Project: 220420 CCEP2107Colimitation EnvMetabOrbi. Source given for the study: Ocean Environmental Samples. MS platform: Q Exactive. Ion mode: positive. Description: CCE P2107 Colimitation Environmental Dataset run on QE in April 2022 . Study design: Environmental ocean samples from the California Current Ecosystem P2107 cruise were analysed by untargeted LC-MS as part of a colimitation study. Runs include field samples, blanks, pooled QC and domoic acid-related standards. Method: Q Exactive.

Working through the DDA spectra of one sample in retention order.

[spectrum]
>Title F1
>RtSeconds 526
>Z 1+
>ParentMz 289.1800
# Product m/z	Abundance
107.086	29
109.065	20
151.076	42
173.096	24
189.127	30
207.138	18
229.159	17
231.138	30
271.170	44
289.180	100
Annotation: Composition C18H25O3+; not identified further.

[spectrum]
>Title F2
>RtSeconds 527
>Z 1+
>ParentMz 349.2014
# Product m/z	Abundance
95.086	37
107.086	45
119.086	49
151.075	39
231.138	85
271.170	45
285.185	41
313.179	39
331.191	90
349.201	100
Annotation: Composition C20H29O5+; not identified further.

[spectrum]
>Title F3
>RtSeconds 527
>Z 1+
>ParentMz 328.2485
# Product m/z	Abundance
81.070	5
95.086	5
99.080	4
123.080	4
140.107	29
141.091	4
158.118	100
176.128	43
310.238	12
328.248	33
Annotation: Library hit: CC(C)CC1NC(=O)CCCCCCCC(C)OC(=O)CC1O; C18H33NO4; [M+H]+. Isomers are not excluded.

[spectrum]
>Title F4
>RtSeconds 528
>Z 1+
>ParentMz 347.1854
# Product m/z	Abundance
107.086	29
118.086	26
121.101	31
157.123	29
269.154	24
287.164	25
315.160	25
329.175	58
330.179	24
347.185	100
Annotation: Composition C20H27O5+; not identified further.

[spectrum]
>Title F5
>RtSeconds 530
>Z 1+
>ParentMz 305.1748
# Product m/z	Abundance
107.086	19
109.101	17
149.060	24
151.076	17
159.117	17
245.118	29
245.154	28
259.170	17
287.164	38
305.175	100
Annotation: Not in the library, but it fragments like parthenolide (C=C1C(=O)OC2C1CCC(C)=CCCC1(C)OC21) offset by +56.0262 = +C3H4O. So [M+H]+ of C18H24O4. The scaffold is a hypothesis.

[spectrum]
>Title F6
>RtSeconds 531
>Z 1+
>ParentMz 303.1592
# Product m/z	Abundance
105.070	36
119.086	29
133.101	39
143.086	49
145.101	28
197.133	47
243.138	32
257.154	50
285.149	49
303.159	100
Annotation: Main product ions: 285.149 C18H21O3+, 257.154 C17H21O2+. Composition C18H23O4+; not identified further.

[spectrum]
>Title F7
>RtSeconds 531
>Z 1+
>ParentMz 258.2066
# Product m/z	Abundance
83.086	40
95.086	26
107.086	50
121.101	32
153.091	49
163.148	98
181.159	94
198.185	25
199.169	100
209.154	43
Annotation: Peaks explained: 199.169 C12H23O2+, 163.148 C12H19+. Composition C14H28NO3+; not identified further.

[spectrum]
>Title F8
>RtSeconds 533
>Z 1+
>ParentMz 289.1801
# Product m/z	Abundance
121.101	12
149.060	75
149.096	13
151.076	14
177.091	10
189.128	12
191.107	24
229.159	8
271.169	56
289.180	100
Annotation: Composition C18H25O3+; not identified further.

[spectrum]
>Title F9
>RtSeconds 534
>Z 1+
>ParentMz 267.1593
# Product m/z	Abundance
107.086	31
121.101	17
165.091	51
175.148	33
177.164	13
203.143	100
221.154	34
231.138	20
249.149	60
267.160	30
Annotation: Composition C15H23O4+; not identified further. Likely class: Prenol lipids.

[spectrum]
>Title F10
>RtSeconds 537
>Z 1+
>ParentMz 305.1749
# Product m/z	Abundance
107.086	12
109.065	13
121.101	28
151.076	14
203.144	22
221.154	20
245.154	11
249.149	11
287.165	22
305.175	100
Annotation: Composition C18H25O4+; not identified further.

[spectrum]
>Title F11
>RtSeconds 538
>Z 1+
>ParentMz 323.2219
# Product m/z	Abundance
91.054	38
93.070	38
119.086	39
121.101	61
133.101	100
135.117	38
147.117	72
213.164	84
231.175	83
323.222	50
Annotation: Composition C19H31O4+; not identified further.

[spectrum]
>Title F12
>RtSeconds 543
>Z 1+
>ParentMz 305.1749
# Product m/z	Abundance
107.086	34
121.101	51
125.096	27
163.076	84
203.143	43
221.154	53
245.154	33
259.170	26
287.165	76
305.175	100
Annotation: Composition C18H25O4+; not identified further.
